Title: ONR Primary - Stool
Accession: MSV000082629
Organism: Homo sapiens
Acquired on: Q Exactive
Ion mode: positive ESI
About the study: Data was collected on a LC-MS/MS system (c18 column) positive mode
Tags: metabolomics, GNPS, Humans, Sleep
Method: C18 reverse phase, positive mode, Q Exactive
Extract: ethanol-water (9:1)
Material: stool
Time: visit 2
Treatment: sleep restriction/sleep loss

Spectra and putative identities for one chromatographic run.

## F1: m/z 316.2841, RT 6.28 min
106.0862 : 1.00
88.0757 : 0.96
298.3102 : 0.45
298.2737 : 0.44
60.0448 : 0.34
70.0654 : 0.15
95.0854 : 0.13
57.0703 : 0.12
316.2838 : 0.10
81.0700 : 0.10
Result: Likely formula C18H37NO3 ([M+H]+, ion C18H38NO3+). Likely class: Fatty Acyls.
Assigned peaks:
- 316.2838 C18H38NO3+ precursor
- 298.2737 C18H36NO2+
- 106.0862 C4H12NO2+
- 95.0854 C7H11+
- 88.0757 C4H10NO+
- 81.0700 C6H9+
- 70.0654 C4H8N+
- 60.0448 C2H6NO+
- 57.0703 C4H9+
Structure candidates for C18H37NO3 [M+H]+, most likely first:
- 0.19 CCCCCCCCCCCCCC(=O)NC(CO)C(C)O (in silico)
- 0.81 other

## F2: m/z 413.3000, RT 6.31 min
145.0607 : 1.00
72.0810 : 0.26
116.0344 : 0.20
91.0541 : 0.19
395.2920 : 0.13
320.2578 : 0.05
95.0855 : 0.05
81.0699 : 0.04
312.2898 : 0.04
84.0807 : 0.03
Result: Tentative composition C22H41N2O5+. Likely class: Carboxylic acids and derivatives.
Assigned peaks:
- 395.2920 C22H39N2O4+
- 320.2578 C20H34NO2+
- 145.0607 C5H9N2O3+
- 116.0344 C4H6NO3+
- 95.0855 C7H11+
- 91.0541 C7H7+
- 72.0810 C4H10N+

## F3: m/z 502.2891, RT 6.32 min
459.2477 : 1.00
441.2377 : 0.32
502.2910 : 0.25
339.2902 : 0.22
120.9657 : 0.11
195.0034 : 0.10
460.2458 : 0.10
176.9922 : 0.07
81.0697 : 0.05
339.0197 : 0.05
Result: [M+Na]+ of C23H46NO7P. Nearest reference: LPE 18:1; the fit is partial. The chain is known only by its carbons and double bonds. Belongs to lysophosphatidylethanolamine.
Assigned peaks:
- 502.2910 C23H46NNaO7P+ precursor
- 459.2477 C21H41NaO7P+
- 441.2377 C21H39NaO6P+
- 339.2902 C21H39O3+
- 195.0034 C3H9NaO6P+
- 176.9922 C3H7NaO5P+

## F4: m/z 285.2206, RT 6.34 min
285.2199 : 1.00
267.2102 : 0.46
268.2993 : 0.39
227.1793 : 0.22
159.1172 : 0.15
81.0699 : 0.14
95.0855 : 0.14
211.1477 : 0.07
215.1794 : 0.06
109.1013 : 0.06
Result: Composition C20H29O+; not identified further.
Assigned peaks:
- 285.2199 C20H29O+ precursor
- 267.2102 C20H27+
- 227.1793 C17H23+
- 215.1794 C16H23+
- 211.1477 C16H19+
- 159.1172 C12H15+
- 109.1013 C8H13+
- 95.0855 C7H11+
- 81.0699 C6H9+
Structure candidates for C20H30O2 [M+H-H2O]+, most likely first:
- 0.07 CC1CC2=CC(O)CCC2(C)C2CCC3(C)C(=O)CCC3C12
- 0.05 Androstane, 3,17-dione, (5alpha), 2alpha-methyl-,, CC1CC2(C)C(CCC3C4CCC(=O)C4(C)CCC32)CC1=O
- 0.05 17beta-Hydroxy-17-methyl-5alpha-androst-9(11)-en-3-one, CC12CCC(=O)CC1CCC1C2=CCC2(C)C1CCC2(C)O
- 0.04 CC1CC2C3CCC4CC(=O)CCC4(C)C3CCC2(C)C1=O
- 0.03 CC12CCC3C(CCC4(C)CC(=O)CCC34C)C1CCC2=O
- 0.76 other

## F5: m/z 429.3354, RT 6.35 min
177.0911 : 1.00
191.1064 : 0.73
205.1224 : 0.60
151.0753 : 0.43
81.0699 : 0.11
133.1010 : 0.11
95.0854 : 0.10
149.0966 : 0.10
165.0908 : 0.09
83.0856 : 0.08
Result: Composition C28H45O3+; not identified further. Likely class: Prenol lipids.
Assigned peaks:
- 205.1224 C13H17O2+
- 191.1064 C12H15O2+
- 177.0911 C11H13O2+
- 165.0908 C10H13O2+
- 151.0753 C9H11O2+
- 149.0966 C10H13O+
- 133.1010 C10H13+
- 95.0854 C7H11+
- 83.0856 C6H11+
- 81.0699 C6H9+

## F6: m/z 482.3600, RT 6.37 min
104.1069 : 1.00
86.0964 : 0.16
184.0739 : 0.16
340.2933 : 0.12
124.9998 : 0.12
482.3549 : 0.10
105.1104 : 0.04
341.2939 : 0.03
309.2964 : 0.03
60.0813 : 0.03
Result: [M+H]+ of LPC O-16:0, C24H52NO6P; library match, given at the level the spectrum supports. Belongs to ether lysophosphatidylcholine.
Assigned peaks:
- 482.3549 C24H53NO6P+ precursor
- 184.0739 C5H15NO4P+
- 124.9998 C2H6O4P+
- 104.1069 C5H14NO+
- 86.0964 C5H12N+
- 60.0813 C3H10N+

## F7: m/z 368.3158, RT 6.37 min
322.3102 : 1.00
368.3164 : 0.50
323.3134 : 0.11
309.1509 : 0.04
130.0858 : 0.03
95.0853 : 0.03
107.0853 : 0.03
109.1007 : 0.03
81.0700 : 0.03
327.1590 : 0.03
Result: Composition C22H42NO3+; not identified further.
Assigned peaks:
- 368.3164 C22H42NO3+ precursor
- 322.3102 C21H40NO+

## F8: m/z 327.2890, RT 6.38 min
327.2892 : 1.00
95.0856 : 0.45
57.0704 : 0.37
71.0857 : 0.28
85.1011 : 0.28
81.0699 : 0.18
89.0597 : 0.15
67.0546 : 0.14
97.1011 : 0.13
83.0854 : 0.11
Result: Composition C20H39O3+; not identified further. Likely class: Glycerolipids.
Assigned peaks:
- 327.2892 C20H39O3+ precursor
- 97.1011 C7H13+
- 95.0856 C7H11+
- 85.1011 C6H13+
- 83.0854 C6H11+
- 81.0699 C6H9+
- 71.0857 C5H11+
- 67.0546 C5H7+
- 57.0704 C4H9+
